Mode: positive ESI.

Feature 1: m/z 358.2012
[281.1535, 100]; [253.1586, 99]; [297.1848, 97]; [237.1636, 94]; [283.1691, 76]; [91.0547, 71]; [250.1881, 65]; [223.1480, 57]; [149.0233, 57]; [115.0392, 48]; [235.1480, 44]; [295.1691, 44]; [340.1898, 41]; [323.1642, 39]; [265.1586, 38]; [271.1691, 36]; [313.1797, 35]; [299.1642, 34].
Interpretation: Best ion formula, uncertain: C21H28NO4+. Estimated probability 0.86. It comes off at 32.0 min.

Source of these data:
Source: Aspergillus nidulans
Acquired on: Q Exactive
Preparation in this study: Organic solvent extracts of fungal cultures analysed by LC-MS/MS on a Q Exactive.
Genotype: wild type
Extract: organic solvent extract
Strain: FGSC A4
Dataset: Effect of HDAC inhibition on metabolome of Aspergillus nidulans and discovery of many aspercryptins
Tags: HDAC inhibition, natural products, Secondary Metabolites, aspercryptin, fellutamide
